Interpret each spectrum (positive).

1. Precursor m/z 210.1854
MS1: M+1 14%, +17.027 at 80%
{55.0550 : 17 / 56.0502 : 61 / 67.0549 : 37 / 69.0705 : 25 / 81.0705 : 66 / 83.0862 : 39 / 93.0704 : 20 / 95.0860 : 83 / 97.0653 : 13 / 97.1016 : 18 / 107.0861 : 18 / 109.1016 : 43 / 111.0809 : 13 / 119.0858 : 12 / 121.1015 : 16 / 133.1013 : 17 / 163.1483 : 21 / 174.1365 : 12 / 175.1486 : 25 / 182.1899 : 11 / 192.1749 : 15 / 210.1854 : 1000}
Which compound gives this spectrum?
Composition C13H24NO+; not identified further. (p = 1.00). Elutes at 4.9 min.
Peaks:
  55.0550 C4H7+
  56.0502 C3H6N+
  67.0549 C5H7+
  69.0705 C5H9+
  81.0705 C6H9+
  83.0862 C6H11+
  93.0704 C7H9+
  95.0860 C7H11+
  97.0653 C6H9O+
  97.1016 C7H13+
  107.0861 C8H11+
  109.1016 C8H13+
  111.0809 C7H11O+ loss of C6H13N
  121.1015 C9H13+ loss of C4H11NO
  133.1013 C10H13+ loss of C3H11NO
  163.1483 C12H19+ loss of CH5NO
  175.1486 C13H19+ loss of H2O + NH3
  192.1749 C13H22N+ loss of H2O
  210.1854 C13H24NO+ precursor

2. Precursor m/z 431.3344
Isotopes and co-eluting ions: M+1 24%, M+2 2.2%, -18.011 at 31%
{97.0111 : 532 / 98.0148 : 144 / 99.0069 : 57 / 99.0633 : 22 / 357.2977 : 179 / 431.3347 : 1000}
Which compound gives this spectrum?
No confident match or formula. Elutes at 4.9 min.

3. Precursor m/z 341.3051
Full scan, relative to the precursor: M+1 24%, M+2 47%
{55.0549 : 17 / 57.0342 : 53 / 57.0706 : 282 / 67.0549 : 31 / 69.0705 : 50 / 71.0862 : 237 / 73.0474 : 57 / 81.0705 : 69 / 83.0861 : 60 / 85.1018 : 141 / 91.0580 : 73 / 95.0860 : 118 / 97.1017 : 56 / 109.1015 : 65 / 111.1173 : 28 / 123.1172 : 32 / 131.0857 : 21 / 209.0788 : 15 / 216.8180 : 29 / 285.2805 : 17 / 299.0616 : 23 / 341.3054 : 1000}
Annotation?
Lipid MG 18:0 (C21H42O4, [M+H-H2O]+); chains and positions are not fixed. (p = 0.90). Elutes at 4.9 min.
Peaks:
  55.0549 C4H7+
  57.0342 C3H5O+
  57.0706 C4H9+
  67.0549 C5H7+
  69.0705 C5H9+
  71.0862 C5H11+
  81.0705 C6H9+
  83.0861 C6H11+
  85.1018 C6H13+
  95.0860 C7H11+
  97.1017 C7H13+
  109.1015 C8H13+
  111.1173 C8H15+
  123.1172 C9H15+
  131.0857 C10H11+
  285.2805 C18H37O2+ loss of C3H4O
  341.3054 C21H41O3+ precursor

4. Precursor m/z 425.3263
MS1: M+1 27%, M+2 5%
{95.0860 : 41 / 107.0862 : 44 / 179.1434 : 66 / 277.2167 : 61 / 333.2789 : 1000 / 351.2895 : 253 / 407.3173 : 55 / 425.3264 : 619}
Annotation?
Ion C25H45O5+, likely [M+H]+ of C25H44O5; structure open. Class: Fatty Acyls. (p = 0.98). Elutes at 5.0 min.
Peaks:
  95.0860 C7H11+
  107.0862 C8H11+
  179.1434 C12H19O+
  277.2167 C18H29O2+
  333.2789 C22H37O2+ loss of C3H8O3
  351.2895 C22H39O3+ loss of C3H6O2
  407.3173 C25H43O4+ loss of H2O
  425.3264 C25H45O5+ precursor
Chance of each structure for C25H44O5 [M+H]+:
  16% CCCCCc1oc(CCCCCCCCCCC(=O)OCC(O)CO)c(C)c1C (in silico)
  5% CCCCCc1oc(CCCCCCCCCCC(=O)OC(CO)CO)c(C)c1C (in silico)
  79% other

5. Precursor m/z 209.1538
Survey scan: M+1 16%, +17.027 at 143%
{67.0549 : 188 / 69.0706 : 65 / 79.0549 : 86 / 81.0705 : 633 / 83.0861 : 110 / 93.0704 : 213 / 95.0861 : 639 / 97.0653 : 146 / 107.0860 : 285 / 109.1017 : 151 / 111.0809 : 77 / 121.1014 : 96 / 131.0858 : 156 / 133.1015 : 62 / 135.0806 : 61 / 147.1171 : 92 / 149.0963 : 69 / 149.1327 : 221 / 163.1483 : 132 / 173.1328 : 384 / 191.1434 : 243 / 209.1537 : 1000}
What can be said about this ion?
Composition C13H21O2+; not identified further. (p = 1.00). Elutes at 5.1 min.
Peaks:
  67.0549 C5H7+
  69.0706 C5H9+
  79.0549 C6H7+
  81.0705 C6H9+
  83.0861 C6H11+
  93.0704 C7H9+
  95.0861 C7H11+
  97.0653 C6H9O+
  107.0860 C8H11+
  109.1017 C8H13+
  111.0809 C7H11O+ loss of C6H10O
  121.1014 C9H13+ loss of C4H8O2
  131.0858 C10H11+ loss of C3H10O2
  133.1015 C10H13+ loss of C3H8O2
  135.0806 C9H11O+ loss of C4H10O
  147.1171 C11H15+ loss of C2H6O2
  149.0963 C10H13O+ loss of C3H8O
  149.1327 C11H17+ loss of C2H4O2
  163.1483 C12H19+ loss of CH2O2
  173.1328 C13H17+ loss of 2 H2O
  191.1434 C13H19O+ loss of H2O
  209.1537 C13H21O2+ precursor

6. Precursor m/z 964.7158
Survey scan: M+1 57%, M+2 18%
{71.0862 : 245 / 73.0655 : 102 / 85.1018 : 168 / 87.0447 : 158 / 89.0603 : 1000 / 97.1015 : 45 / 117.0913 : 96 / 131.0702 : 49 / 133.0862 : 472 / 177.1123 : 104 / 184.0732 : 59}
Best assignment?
Ion C48H102NO17+, likely [M+NH4]+ of C48H98O17; structure open. (p = 0.96). Elutes at 5.1 min.
Peaks:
  71.0862 C5H11+
  73.0655 C4H9O+
  85.1018 C6H13+
  87.0447 C4H7O2+
  89.0603 C4H9O2+
  97.1015 C7H13+
  117.0913 C6H13O2+
  131.0702 C6H11O3+
  133.0862 C6H13O3+
  177.1123 C8H17O4+
Chance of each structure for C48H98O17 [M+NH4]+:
  30% CCCCCCCCCCCCCCCCOCCOCCOCCOCCOCCOCCOCCOCCOCCOCCOCCOCCOCCOCCOCCOCCO
  70% other

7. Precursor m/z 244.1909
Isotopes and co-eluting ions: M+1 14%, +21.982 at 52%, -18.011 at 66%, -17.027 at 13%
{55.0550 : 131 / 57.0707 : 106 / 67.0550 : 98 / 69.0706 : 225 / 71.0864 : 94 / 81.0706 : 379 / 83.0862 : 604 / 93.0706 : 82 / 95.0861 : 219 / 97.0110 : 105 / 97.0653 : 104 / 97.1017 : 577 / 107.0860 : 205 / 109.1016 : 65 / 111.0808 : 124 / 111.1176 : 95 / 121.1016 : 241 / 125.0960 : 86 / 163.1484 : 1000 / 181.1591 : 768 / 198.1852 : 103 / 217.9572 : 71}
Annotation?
Composition C13H26NO3+; not identified further. (p = 1.00). Elutes at 5.2 min.
Peaks:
  55.0550 C4H7+
  57.0707 C4H9+
  67.0550 C5H7+
  69.0706 C5H9+
  71.0864 C5H11+
  81.0706 C6H9+
  83.0862 C6H11+
  93.0706 C7H9+
  95.0861 C7H11+
  97.0653 C6H9O+
  97.1017 C7H13+
  107.0860 C8H11+
  109.1016 C8H13+
  111.0808 C7H11O+
  111.1176 C8H15+
  121.1016 C9H13+
  125.0960 C8H13O+
  163.1484 C12H19+ loss of CH7NO3
  181.1591 C12H21O+ loss of CH5NO2
  198.1852 C12H24NO+ loss of CH2O2

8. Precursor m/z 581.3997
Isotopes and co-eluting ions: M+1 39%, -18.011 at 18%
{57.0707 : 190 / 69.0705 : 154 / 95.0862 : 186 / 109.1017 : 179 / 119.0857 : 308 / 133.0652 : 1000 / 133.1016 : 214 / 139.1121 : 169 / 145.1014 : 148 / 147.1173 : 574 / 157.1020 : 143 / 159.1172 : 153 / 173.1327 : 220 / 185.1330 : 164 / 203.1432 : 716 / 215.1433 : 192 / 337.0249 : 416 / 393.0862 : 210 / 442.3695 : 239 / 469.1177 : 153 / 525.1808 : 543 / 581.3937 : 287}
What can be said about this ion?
Ion C40H53O3+, likely [M+H]+ of C40H52O3; structure open. Class: Prenol lipids. (p = 0.90). Elutes at 5.2 min.
Peaks:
  57.0707 C4H9+
  69.0705 C5H9+
  95.0862 C7H11+
  109.1017 C8H13+
  119.0857 C9H11+
  133.0652 C9H9O+
  133.1016 C10H13+
  139.1121 C9H15O+
  145.1014 C11H13+
  147.1173 C11H15+
  157.1020 C12H13+
  159.1172 C12H15+
  173.1327 C13H17+
  185.1330 C14H17+
  203.1432 C14H19O+
  215.1433 C15H19O+
Chance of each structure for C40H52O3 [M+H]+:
  15% Phoenicoxanthin, CC(C=CC=C(C)C=CC1=C(C)C(=O)CCC1(C)C)=CC=CC=C(C)C=CC=C(C)C=CC1=C(C)C(=O)C(O)CC1(C)C
  85% other

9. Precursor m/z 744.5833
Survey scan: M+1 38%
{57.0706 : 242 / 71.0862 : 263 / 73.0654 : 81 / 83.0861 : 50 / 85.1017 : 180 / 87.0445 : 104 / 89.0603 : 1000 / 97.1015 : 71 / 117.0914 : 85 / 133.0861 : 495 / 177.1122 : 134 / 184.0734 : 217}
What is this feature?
Ion C38H82NO12+, likely [M+NH4]+ of C38H78O12; structure open. Class: Organooxygen compounds. (p = 0.97). Elutes at 5.4 min.
Peaks:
  57.0706 C4H9+
  71.0862 C5H11+
  73.0654 C4H9O+
  83.0861 C6H11+
  85.1017 C6H13+
  87.0445 C4H7O2+
  89.0603 C4H9O2+
  97.1015 C7H13+
  117.0914 C6H13O2+
  133.0861 C6H13O3+
  177.1122 C8H17O4+
  184.0734 C9H12O4+•
Chance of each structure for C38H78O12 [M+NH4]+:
  44% CCCCCCCCCCCCCCCCOCCOCCOCCOCCOCCOCCOCCOCCOCCOCCOCCO
  56% other

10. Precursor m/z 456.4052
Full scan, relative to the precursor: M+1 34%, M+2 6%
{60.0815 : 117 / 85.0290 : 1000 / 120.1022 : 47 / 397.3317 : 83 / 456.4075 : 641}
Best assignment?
acylcarnitine; CAR 20:0; C27H53NO4; [M+H]+. Elutes at 5.6 min.
Peaks:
  60.0815 C3H10N+
  85.0290 C4H5O2+
  120.1022 C5H14NO2+
  397.3317 C24H45O4+ loss of C3H9N
  456.4075 C27H54NO4+ precursor

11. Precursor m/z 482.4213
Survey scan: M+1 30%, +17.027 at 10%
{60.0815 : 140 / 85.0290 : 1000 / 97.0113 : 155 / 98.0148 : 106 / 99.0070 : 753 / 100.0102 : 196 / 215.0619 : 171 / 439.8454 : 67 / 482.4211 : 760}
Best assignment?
[M+H]+ of CAR 22:1, C29H55NO4 (rule-based lipid annotation). Elutes at 5.7 min.
Peaks:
  60.0815 C3H10N+
  85.0290 C4H5O2+
  482.4211 C29H56NO4+ precursor

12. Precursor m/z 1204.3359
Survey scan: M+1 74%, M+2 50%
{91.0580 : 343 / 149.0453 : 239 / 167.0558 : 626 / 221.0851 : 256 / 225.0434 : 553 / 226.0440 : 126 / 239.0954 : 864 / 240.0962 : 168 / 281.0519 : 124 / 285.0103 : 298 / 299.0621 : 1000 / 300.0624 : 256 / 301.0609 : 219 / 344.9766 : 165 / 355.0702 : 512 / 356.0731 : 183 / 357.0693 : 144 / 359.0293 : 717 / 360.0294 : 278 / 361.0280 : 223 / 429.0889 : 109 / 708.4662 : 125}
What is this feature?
Unassigned. Elutes at 5.8 min.

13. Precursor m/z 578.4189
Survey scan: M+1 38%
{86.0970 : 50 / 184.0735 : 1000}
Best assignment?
lysophosphatidylcholine; LPC 22:1; C30H60NO7P; [M+H]+. Elutes at 6.0 min.
Peaks:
  86.0970 C5H12N+
  184.0735 C5H15NO4P+

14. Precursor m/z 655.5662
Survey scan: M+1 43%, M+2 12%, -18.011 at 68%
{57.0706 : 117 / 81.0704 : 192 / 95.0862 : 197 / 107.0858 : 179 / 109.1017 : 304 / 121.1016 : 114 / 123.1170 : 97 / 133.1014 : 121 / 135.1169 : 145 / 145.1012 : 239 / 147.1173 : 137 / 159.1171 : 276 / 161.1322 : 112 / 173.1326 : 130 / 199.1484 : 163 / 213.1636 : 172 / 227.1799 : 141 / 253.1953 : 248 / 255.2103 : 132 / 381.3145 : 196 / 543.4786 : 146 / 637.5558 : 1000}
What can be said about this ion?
Composition C43H75O4+; not identified further. (p = 0.92). Elutes at 6.3 min.
Peaks:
  57.0706 C4H9+
  81.0704 C6H9+
  95.0862 C7H11+
  107.0858 C8H11+
  109.1017 C8H13+
  121.1016 C9H13+
  123.1170 C9H15+
  133.1014 C10H13+
  135.1169 C10H15+
  145.1012 C11H13+
  147.1173 C11H15+
  159.1171 C12H15+
  161.1322 C12H17+
  173.1326 C13H17+
  199.1484 C15H19+
  227.1799 C17H23+
  253.1953 C19H25+
  543.4786 C36H63O3+
  637.5558 C43H73O3+ loss of H2O

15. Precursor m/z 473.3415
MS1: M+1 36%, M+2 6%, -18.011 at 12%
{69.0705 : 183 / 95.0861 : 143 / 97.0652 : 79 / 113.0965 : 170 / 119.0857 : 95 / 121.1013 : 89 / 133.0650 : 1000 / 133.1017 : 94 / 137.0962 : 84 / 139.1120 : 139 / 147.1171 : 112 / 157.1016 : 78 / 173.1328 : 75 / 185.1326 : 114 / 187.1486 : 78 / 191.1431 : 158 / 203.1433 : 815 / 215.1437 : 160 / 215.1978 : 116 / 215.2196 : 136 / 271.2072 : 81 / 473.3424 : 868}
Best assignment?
Tentative composition C33H45O2+. (p = 0.59). Elutes at 6.4 min.
Peaks:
  69.0705 C5H9+
  95.0861 C7H11+
  97.0652 C6H9O+
  113.0965 C7H13O+
  119.0857 C9H11+
  121.1013 C9H13+
  133.0650 C9H9O+
  133.1017 C10H13+
  137.0962 C9H13O+
  139.1120 C9H15O+
  147.1171 C11H15+
  157.1016 C12H13+
  173.1328 C13H17+
  185.1326 C14H17+
  187.1486 C14H19+
  191.1431 C13H19O+
  203.1433 C14H19O+
  215.1437 C15H19O+
  271.2072 C19H27O+
  473.3424 C33H45O2+ precursor

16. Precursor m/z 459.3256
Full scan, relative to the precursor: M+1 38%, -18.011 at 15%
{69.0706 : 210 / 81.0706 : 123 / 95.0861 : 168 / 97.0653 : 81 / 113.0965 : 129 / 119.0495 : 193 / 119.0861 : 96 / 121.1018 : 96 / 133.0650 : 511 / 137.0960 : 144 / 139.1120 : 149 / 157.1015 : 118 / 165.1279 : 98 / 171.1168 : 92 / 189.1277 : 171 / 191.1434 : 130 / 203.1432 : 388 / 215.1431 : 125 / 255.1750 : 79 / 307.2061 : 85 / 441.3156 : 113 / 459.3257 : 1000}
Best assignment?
Tentative composition C32H43O2+. (p = 0.68). Elutes at 6.5 min.
Peaks:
  69.0706 C5H9+
  81.0706 C6H9+
  95.0861 C7H11+
  97.0653 C6H9O+
  113.0965 C7H13O+
  119.0495 C8H7O+
  119.0861 C9H11+
  121.1018 C9H13+
  133.0650 C9H9O+
  137.0960 C9H13O+
  139.1120 C9H15O+
  157.1015 C12H13+
  165.1279 C11H17O+
  171.1168 C13H15+
  189.1277 C13H17O+
  191.1434 C13H19O+
  203.1432 C14H19O+
  215.1431 C15H19O+
  255.1750 C18H23O+
  307.2061 C22H27O+
  441.3156 C32H41O+ loss of H2O
  459.3257 C32H43O2+ precursor

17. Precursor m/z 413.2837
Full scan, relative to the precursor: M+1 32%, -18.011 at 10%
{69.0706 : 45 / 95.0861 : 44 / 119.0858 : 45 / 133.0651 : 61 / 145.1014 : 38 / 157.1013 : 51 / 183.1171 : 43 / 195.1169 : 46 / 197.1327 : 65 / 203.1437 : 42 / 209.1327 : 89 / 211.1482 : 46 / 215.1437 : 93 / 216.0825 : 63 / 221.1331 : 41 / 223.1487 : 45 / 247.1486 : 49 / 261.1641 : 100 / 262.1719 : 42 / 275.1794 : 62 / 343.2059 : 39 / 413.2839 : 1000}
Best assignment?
Level 4: C30H37O+. Elutes at 6.5 min.
Peaks:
  69.0706 C5H9+
  95.0861 C7H11+
  119.0858 C9H11+
  133.0651 C9H9O+
  145.1014 C11H13+
  157.1013 C12H13+
  183.1171 C14H15+
  195.1169 C15H15+
  197.1327 C15H17+
  203.1437 C14H19O+
  209.1327 C16H17+
  211.1482 C16H19+
  215.1437 C15H19O+
  221.1331 C17H17+
  223.1487 C17H19+
  247.1486 C19H19+
  261.1641 C20H21+
  262.1719 C20H22+•
  275.1794 C21H23+
  343.2059 C25H27O+ loss of C5H10
  413.2839 C30H37O+ precursor

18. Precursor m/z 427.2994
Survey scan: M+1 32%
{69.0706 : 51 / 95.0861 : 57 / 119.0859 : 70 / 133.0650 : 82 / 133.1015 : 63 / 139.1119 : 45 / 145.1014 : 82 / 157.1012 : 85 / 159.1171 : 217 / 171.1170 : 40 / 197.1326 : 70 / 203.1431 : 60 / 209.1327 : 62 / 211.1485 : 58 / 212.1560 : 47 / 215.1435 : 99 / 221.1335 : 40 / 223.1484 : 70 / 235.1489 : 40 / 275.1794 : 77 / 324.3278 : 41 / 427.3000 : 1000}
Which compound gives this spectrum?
Level 4: C31H39O+. Elutes at 6.5 min.
Peaks:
  69.0706 C5H9+
  95.0861 C7H11+
  119.0859 C9H11+
  133.0650 C9H9O+
  133.1015 C10H13+
  139.1119 C9H15O+
  145.1014 C11H13+
  157.1012 C12H13+
  159.1171 C12H15+
  171.1170 C13H15+
  197.1326 C15H17+
  203.1431 C14H19O+
  209.1327 C16H17+
  211.1485 C16H19+
  212.1560 C16H20+•
  215.1435 C15H19O+
  221.1335 C17H17+
  223.1484 C17H19+
  235.1489 C18H19+
  275.1794 C21H23+
  427.3000 C31H39O+ precursor

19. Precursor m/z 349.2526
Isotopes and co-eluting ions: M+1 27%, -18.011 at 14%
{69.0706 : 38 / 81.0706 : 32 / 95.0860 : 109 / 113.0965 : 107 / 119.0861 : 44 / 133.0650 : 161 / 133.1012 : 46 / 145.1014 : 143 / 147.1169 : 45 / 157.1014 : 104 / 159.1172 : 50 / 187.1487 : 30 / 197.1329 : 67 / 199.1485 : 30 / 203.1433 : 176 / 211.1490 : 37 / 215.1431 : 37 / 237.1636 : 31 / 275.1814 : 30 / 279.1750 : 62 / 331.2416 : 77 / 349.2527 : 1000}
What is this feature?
Tentative composition C25H33O+. (p = 0.69). Elutes at 6.5 min.
Peaks:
  69.0706 C5H9+
  81.0706 C6H9+
  95.0860 C7H11+
  113.0965 C7H13O+
  119.0861 C9H11+
  133.0650 C9H9O+
  133.1012 C10H13+
  145.1014 C11H13+
  147.1169 C11H15+
  157.1014 C12H13+
  159.1172 C12H15+
  187.1487 C14H19+
  197.1329 C15H17+
  199.1485 C15H19+
  203.1433 C14H19O+
  211.1490 C16H19+
  215.1431 C15H19O+
  275.1814 C21H23+ loss of C4H10O
  279.1750 C20H23O+ loss of C5H10
  349.2527 C25H33O+ precursor

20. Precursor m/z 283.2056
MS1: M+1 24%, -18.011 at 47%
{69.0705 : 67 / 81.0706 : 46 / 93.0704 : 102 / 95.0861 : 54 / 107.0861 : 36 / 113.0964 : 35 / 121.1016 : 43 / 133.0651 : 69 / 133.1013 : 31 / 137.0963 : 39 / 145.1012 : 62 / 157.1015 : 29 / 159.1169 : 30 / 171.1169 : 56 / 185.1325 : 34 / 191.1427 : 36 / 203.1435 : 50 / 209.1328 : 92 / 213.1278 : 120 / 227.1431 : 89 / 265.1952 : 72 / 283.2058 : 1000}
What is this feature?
Composition C20H27O+; not identified further. (p = 1.00). Elutes at 6.5 min.
Peaks:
  69.0705 C5H9+
  81.0706 C6H9+
  93.0704 C7H9+
  95.0861 C7H11+
  107.0861 C8H11+
  113.0964 C7H13O+
  121.1016 C9H13+
  133.0651 C9H9O+
  133.1013 C10H13+
  137.0963 C9H13O+
  145.1012 C11H13+
  157.1015 C12H13+
  159.1169 C12H15+
  171.1169 C13H15+
  185.1325 C14H17+ loss of C6H10O
  203.1435 C14H19O+ loss of C6H8
  209.1328 C16H17+ loss of C4H10O
  213.1278 C15H17O+ loss of C5H10
  227.1431 C16H19O+ loss of C4H8
  265.1952 C20H25+ loss of H2O
  283.2058 C20H27O+ precursor

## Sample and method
Species: Danio rerio
Instrument: Thermo Q Exactive HF-X Orbitrap
Preparation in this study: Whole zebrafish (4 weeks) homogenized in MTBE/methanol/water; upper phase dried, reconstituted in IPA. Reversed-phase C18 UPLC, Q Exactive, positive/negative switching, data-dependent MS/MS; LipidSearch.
Sample metadata: material: muscle; genotype: tango2 mutant; time: 4 weeks; method: reversed phase C18, positive/negative switching, lipidomics; chromatography: Reversed phase; ACQUITY UPLC BEH C18 (100 x 2.1mm,1.7um)
Dataset: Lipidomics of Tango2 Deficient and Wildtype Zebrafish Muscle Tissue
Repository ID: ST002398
